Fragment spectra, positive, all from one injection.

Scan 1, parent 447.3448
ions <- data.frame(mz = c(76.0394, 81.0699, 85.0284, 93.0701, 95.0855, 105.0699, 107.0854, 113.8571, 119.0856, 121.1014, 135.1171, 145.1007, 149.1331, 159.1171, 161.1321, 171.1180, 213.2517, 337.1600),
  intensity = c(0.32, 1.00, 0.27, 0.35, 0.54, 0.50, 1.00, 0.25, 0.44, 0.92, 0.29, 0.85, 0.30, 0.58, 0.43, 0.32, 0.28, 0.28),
  assignment = c(NA, "C6H9+", "C4H5O2+", "C7H9+", "C7H11+", "C8H9+", "C8H11+", NA, "C9H11+", "C9H13+", "C10H15+", "C11H13+", "C11H17+", "C12H15+", "C12H17+", NA, NA, NA))
Interpretation: Composition C28H47O4+; not identified further. Class: Steroids and steroid derivatives. RT 304 s.
Candidates for C28H46O4 [M+H]+, with the chance of each: CC(CCC(=O)OC(C)(C)C)C1CCC2C3C(=O)CC4CC(O)CCC4(C)C3CCC12C, p=0.11 | CC(CCC(=O)OCC=CCO)C1CCC2C3CCC4CC(O)CCC4(C)C3CCC12C, p=0.05 | C=C1C(=CC=C2CCCC3(C)C2CCC3C(C)OCCC(O)(CC)CC)CC(O)CC1O, p=0.03 | other, p=0.81

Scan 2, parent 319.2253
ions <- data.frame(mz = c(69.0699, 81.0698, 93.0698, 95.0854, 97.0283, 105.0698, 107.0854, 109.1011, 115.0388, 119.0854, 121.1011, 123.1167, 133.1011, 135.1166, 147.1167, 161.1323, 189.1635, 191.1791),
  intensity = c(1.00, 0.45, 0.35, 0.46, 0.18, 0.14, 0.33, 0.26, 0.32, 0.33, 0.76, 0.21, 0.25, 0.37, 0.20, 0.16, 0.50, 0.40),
  assignment = c("C5H9+", "C6H9+", "C7H9+", "C7H11+", "C5H5O2+", "C8H9+", "C8H11+", "C8H13+", "C5H7O3+", "C9H11+", "C9H13+", "C9H15+", "C10H13+", "C10H15+", "C11H15+", "C12H17+", "C14H21+", "C14H23+"))
Interpretation: Composition C20H31O3+; not identified further. RT 351 s.

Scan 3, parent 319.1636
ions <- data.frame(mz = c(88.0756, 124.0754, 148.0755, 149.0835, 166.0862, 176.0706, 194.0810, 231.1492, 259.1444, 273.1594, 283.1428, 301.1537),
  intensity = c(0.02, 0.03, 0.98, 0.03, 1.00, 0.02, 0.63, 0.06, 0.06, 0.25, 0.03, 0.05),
  assignment = c(NA, NA, "C9H10NO+", NA, "C9H12NO2+", NA, "C10H12NO3+", "C14H19N2O+", "C15H19N2O2+", "C16H21N2O2+", NA, "C17H21N2O3+"))
Interpretation: C17H23N2O4+; most likely C17H22N2O4 as [M+H]+. No structure assigned. RT 243 s.

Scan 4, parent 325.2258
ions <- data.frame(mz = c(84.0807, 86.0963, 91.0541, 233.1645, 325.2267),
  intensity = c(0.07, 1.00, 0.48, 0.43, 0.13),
  assignment = c("C5H10N+", "C5H12N+", "C7H7+ benzyl/tropylium", "C14H21N2O+", "C21H29N2O+ (precursor)"))
Interpretation: C21H29N2O, seen as [M]+. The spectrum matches Denatonium, CC[N+](CC)(CC(=O)Nc1c(C)cccc1C)Cc1ccccc1 (MSI level 2). (Organic acids and derivatives / Carboxylic acids and derivatives). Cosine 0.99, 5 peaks. RT 269 s.

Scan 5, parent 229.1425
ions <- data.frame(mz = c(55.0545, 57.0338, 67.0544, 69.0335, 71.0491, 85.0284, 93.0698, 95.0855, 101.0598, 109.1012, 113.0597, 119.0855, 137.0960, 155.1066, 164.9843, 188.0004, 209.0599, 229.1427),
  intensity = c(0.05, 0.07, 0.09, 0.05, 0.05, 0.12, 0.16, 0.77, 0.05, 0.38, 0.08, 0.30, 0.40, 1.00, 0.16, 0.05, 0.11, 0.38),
  assignment = c("C4H7+", "C3H5O+", "C5H7+", "C4H5O+", "C4H7O+", "C4H5O2+", "C7H9+", "C7H11+", "C5H9O2+", "C8H13+", "C6H9O2+", "C9H11+", "C9H13O+", "C9H15O2+", NA, NA, NA, "C12H21O4+ (precursor)"))
Interpretation: C12H21O4+; most likely C12H20O4 as [M+H]+. No structure assigned. RT 279 s.

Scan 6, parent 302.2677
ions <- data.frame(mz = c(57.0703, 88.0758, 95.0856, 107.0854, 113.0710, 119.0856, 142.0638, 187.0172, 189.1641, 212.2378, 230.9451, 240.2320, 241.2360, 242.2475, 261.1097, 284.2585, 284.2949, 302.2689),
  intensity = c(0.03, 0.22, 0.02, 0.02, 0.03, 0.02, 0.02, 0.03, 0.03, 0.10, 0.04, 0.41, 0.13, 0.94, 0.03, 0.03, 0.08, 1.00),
  assignment = c(NA, "C4H10NO+", NA, NA, NA, NA, NA, NA, NA, "C14H30N+", NA, "C15H30NO+", NA, "C15H32NO+", NA, NA, NA, "C17H36NO3+ (precursor)"))
Interpretation: C17H36NO3+; most likely C17H35NO3 as [M+H]+. No structure assigned. RT 323 s.
Candidates for C17H35NO3 [M+H]+, with the chance of each: 3-[dodecyl(2-hydroxyethyl)amino]propanoic acid, CCCCCCCCCCCCN(CCO)CCC(=O)O, p=0.25 | other, p=0.75

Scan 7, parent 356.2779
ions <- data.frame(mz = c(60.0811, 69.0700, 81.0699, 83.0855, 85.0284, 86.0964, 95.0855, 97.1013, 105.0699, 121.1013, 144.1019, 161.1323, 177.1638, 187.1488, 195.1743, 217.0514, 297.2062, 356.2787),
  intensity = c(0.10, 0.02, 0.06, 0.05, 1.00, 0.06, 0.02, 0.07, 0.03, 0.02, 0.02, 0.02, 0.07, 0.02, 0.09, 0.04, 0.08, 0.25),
  assignment = c("C3H10N+", NA, "C6H9+", "C6H11+", "C4H5O2+", "C5H12N+", NA, "C7H13+", NA, NA, NA, NA, "C13H21+", NA, "C13H23O+", NA, "C17H29O4+", "C20H38NO4+ (precursor)"))
Interpretation: CAR 13:1, C20H37NO4, [M+H]+; acylcarnitine by its class-specific fragments. Double-bond position and branching are not determined. RT 328 s.

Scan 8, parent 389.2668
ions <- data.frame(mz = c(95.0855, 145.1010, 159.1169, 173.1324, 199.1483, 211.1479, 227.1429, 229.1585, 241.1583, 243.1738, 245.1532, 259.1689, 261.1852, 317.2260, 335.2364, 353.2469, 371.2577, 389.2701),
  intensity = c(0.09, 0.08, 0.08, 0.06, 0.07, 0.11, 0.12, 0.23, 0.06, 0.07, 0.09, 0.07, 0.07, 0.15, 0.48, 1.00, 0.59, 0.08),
  assignment = c("C7H11+", "C11H13+", "C12H15+", "C13H17+", "C15H19+", "C16H19+", "C16H19O+", "C16H21O+", "C17H21O+", "C17H23O+", "C16H21O2+", "C17H23O2+", "C17H25O2+", "C24H29+", "C24H31O+", "C24H33O2+", "C24H35O3+", "C24H37O4+ (precursor)"))
Interpretation: Composition C24H37O4+; not identified further. Class: Steroids and steroid derivatives. RT 295 s.

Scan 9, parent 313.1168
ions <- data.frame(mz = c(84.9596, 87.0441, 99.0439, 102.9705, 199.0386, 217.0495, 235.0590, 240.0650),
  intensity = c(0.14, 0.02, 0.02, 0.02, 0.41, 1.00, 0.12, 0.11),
  assignment = c(NA, NA, NA, NA, "C12H7O3+", "C12H9O4+", NA, "C14H10NO3+"))
Interpretation: Level 4: C17H16N2O4 | [M+H]+. RT 316 s.

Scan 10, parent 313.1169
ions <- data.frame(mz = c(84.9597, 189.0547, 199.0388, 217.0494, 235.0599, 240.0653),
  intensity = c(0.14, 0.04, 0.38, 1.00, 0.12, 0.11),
  assignment = c(NA, "C11H9O3+", "C12H7O3+", "C12H9O4+", NA, "C14H10NO3+"))
Interpretation: Best formula C17H16N2O4 as [M+H]+; not identified further. RT 342 s.

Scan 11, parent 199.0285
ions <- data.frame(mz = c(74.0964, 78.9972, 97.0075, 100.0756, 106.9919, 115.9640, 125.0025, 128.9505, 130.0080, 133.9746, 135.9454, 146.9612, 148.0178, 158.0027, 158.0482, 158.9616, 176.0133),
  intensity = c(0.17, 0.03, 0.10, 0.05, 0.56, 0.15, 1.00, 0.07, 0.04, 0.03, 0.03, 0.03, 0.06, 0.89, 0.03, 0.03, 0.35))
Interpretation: No annotation. RT 252 s.

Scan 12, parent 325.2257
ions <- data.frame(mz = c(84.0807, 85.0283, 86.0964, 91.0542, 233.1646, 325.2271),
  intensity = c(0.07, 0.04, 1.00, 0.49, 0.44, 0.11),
  assignment = c("C5H10N+", NA, "C5H12N+", "C7H7+", "C14H21N2O+", "C21H29N2O+ (precursor)"))
Interpretation: Composition C21H29N2O+; not identified further. Class: Carboxylic acids and derivatives. RT 281 s.

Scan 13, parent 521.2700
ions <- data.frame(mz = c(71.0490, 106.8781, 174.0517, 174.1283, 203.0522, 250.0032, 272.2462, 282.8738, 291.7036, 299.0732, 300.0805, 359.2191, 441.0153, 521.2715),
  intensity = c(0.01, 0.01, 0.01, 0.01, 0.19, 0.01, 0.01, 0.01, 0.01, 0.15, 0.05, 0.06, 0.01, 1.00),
  assignment = c("C4H7O+", NA, NA, NA, "C6H12NaO6+", NA, NA, NA, NA, "C11H16NaO8+", NA, "C20H32NaO4+", NA, "C26H42NaO9+ (precursor)"))
Interpretation: C26H42NaO9+; most likely C26H42O9 as [M+Na]+. No structure assigned. RT 296 s.

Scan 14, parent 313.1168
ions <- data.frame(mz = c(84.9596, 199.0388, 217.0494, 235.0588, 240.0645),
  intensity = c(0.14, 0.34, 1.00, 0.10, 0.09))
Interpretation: No confident match or formula. RT 333 s.

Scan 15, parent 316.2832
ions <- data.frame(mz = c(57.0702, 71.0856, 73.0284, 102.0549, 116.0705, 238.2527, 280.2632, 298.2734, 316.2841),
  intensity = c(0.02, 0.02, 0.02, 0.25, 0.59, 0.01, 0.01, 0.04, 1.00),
  assignment = c(NA, NA, NA, "C4H8NO2+", "C5H10NO2+", NA, NA, "C18H36NO2+", "C18H38NO3+ (precursor)"))
Interpretation: Composition C18H38NO3+; not identified further. RT 361 s.

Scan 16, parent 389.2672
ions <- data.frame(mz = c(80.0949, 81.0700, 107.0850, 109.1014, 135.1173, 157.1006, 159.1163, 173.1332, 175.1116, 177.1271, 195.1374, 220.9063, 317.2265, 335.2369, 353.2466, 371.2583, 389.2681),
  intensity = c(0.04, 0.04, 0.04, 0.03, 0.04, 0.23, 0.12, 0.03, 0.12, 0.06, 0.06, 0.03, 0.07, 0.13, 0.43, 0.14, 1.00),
  assignment = c(NA, "C6H9+", "C8H11+", "C8H13+", "C10H15+", "C12H13+", "C12H15+", "C13H17+", "C12H15O+", "C12H17O+", "C12H19O2+", NA, "C24H29+", "C24H31O+", "C24H33O2+", "C24H35O3+", "C24H37O4+ (precursor)"))
Interpretation: Composition C24H37O4+; not identified further. Class: Steroids and steroid derivatives. RT 362 s.

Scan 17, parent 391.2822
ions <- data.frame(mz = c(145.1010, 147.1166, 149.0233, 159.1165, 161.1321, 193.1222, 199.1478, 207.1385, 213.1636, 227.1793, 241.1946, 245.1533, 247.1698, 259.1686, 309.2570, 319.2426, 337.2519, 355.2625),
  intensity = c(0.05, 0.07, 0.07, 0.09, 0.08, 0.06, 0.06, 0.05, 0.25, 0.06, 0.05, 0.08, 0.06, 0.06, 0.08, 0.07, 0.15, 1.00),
  assignment = c("C11H13+", "C11H15+", "C8H5O3+", "C12H15+", "C12H17+", "C12H17O2+", "C15H19+", "C13H19O2+", "C16H21+", "C17H23+", "C18H25+", "C16H21O2+", "C16H23O2+", "C17H23O2+", "C23H33+", "C24H31+", "C24H33O+", "C24H35O2+"))
Interpretation: Putatively cholic acid (C24H40O5, [M+H-H2O]+): CC(CCC(=O)O)C1CCC2C3C(O)CC4CC(O)CCC4(C)C3CC(O)C12C. Class: Lipids and lipid-like molecules / Steroids and steroid derivatives. RT 340 s.

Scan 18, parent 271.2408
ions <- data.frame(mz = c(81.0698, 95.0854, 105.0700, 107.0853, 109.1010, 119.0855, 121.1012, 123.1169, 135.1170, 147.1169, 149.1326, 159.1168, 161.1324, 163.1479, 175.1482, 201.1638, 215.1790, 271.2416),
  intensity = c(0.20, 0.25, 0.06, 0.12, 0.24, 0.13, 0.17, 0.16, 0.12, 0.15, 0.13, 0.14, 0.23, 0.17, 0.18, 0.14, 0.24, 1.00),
  assignment = c("C6H9+", "C7H11+", "C8H9+", "C8H11+", "C8H13+", "C9H11+", "C9H13+", "C9H15+", "C10H15+", "C11H15+", "C11H17+", "C12H15+", "C12H17+", "C12H19+", "C13H19+", "C15H21+", "C16H23+", "C20H31+ (precursor)"))
Interpretation: Composition C20H31+; not identified further. RT 296 s.

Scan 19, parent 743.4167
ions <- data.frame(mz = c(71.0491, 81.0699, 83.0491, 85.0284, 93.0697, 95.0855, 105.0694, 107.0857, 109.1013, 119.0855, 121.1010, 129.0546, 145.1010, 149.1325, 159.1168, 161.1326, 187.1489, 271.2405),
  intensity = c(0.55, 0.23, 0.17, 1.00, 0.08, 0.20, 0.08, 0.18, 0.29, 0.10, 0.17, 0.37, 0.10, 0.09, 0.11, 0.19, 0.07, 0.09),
  assignment = c("C4H7O+", "C6H9+", "C5H7O+", "C4H5O2+", "C7H9+", "C7H11+", "C8H9+", "C8H11+", "C8H13+", "C9H11+", "C9H13+", "C6H9O3+", "C11H13+", "C11H17+", "C12H15+", "C12H17+", "C14H19+", NA))
Interpretation: Composition C38H63O14+; not identified further. Class: Prenol lipids. RT 264 s.

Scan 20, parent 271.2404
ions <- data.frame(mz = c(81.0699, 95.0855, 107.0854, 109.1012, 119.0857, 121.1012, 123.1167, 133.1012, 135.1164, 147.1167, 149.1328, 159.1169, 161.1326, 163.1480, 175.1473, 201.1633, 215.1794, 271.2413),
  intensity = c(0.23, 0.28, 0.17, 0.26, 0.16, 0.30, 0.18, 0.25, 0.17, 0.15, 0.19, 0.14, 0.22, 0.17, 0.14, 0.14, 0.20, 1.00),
  assignment = c("C6H9+", "C7H11+", "C8H11+", "C8H13+", "C9H11+", "C9H13+", "C9H15+", "C10H13+", "C10H15+", "C11H15+", "C11H17+", "C12H15+", "C12H17+", "C12H19+", "C13H19+", "C15H21+", "C16H23+", "C20H31+ (precursor)"))
Interpretation: Composition C20H31+; not identified further. RT 249 s.

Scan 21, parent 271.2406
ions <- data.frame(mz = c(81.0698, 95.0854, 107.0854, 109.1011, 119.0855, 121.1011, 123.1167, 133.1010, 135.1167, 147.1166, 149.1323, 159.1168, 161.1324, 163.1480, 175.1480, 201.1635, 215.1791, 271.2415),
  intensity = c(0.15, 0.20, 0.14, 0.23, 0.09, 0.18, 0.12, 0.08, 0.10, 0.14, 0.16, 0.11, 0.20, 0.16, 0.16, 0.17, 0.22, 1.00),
  assignment = c("C6H9+", "C7H11+", "C8H11+", "C8H13+", "C9H11+", "C9H13+", "C9H15+", "C10H13+", "C10H15+", "C11H15+", "C11H17+", "C12H15+", "C12H17+", "C12H19+", "C13H19+", "C15H21+", "C16H23+", "C20H31+ (precursor)"))
Interpretation: Composition C20H31+; not identified further. RT 262 s.

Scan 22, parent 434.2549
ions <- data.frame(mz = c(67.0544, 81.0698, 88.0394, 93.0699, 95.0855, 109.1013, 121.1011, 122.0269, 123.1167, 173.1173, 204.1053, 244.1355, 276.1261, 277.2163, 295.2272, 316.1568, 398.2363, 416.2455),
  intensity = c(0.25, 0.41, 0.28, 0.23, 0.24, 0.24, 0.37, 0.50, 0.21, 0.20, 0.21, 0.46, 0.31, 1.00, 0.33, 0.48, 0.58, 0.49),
  assignment = c("C5H7+", "C6H9+", "C3H6NO2+", "C7H9+", "C7H11+", "C8H13+", "C9H13+", "C3H8NO2S+", "C9H15+", "C9H17O3+", "C9H18NO2S+", "C12H22NO2S+", "C12H22NO4S+", "C18H29O2+", "C18H31O3+", "C15H26NO4S+", "C21H36NO4S+", "C21H38NO5S+"))
Interpretation: C21H40NO6S+; most likely C21H39NO6S as [M+H]+. No structure assigned. RT 261 s.

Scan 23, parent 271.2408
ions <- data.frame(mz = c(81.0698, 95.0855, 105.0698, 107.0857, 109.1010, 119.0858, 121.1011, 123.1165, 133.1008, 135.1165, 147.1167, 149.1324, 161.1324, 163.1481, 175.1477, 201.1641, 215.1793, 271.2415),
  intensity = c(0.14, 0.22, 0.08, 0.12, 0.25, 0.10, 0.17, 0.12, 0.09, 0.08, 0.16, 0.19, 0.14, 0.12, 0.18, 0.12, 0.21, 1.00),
  assignment = c("C6H9+", "C7H11+", "C8H9+", "C8H11+", "C8H13+", "C9H11+", "C9H13+", "C9H15+", "C10H13+", "C10H15+", "C11H15+", "C11H17+", "C12H17+", "C12H19+", "C13H19+", "C15H21+", "C16H23+", "C20H31+ (precursor)"))
Interpretation: Composition C20H31+; not identified further. RT 308 s.

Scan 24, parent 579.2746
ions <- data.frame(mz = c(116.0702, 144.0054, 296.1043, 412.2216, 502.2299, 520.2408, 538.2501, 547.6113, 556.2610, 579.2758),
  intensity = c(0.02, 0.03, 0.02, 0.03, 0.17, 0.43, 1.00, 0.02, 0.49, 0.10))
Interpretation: Unknown. RT 274 s.

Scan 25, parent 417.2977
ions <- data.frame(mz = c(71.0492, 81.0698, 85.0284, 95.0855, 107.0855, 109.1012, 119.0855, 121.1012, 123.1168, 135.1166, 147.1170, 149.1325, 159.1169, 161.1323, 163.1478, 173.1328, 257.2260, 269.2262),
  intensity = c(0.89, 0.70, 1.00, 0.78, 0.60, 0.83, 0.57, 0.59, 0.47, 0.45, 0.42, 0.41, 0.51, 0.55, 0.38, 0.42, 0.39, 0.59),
  assignment = c("C4H7O+", "C6H9+", "C4H5O2+", "C7H11+", "C8H11+", "C8H13+", "C9H11+", "C9H13+", "C9H15+", "C10H15+", "C11H15+", "C11H17+", "C12H15+", "C12H17+", "C12H19+", "C13H17+", "C19H29+", "C20H29+"))
Interpretation: Composition C26H41O4+; not identified further. RT 281 s.

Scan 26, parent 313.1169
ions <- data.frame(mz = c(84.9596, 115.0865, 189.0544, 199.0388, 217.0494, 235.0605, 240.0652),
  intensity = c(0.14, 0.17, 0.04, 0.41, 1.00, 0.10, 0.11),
  assignment = c(NA, "C5H11N2O+", NA, "C12H7O3+", "C12H9O4+", NA, "C14H10NO3+"))
Interpretation: Best formula C17H16N2O4 as [M+H]+; not identified further. RT 367 s.

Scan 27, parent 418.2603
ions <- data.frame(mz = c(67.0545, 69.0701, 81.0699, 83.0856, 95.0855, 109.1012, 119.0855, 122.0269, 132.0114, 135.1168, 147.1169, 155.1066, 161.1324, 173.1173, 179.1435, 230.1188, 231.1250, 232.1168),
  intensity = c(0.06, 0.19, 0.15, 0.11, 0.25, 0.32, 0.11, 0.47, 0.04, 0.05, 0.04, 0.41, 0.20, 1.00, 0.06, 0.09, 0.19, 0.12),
  assignment = c("C5H7+", "C5H9+", "C6H9+", "C6H11+", "C7H11+", "C8H13+", "C9H11+", "C3H8NO2S+", "C4H6NO2S+", "C10H15+", "C11H15+", "C9H15O2+", "C12H17+", "C9H17O3+", "C12H19O+", NA, NA, "C10H18NO5+"))
Interpretation: C21H40NO5S+; most likely C21H39NO5S as [M+H]+. No structure assigned. Class: Fatty Acyls. RT 296 s.

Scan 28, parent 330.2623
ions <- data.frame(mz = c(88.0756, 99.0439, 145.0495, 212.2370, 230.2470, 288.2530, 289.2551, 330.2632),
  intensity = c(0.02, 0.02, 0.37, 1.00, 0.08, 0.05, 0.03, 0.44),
  assignment = c(NA, NA, "C6H9O4+", "C14H30N+", "C14H32NO+", "C16H34NO3+", NA, "C18H36NO4+ (precursor)"))
Interpretation: C18H36NO4+; most likely C18H35NO4 as [M+H]+. No structure assigned. RT 328 s.

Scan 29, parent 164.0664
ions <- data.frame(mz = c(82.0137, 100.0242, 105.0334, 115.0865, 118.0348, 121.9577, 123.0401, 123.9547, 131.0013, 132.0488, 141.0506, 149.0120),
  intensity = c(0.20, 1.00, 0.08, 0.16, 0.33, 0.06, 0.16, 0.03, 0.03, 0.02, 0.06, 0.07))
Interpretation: No annotation. RT 360 s.

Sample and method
Species: Ursus thibetanus
MS platform: Q Exactive
Preparation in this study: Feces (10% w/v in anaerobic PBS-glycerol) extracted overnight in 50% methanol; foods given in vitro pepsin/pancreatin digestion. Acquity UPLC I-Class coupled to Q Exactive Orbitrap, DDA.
Extract: 50% methanol
Method: LC-MS/MS, Q Exactive, DDA
Material: feces
Data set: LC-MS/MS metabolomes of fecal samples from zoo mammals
Tags: Feces
Accession: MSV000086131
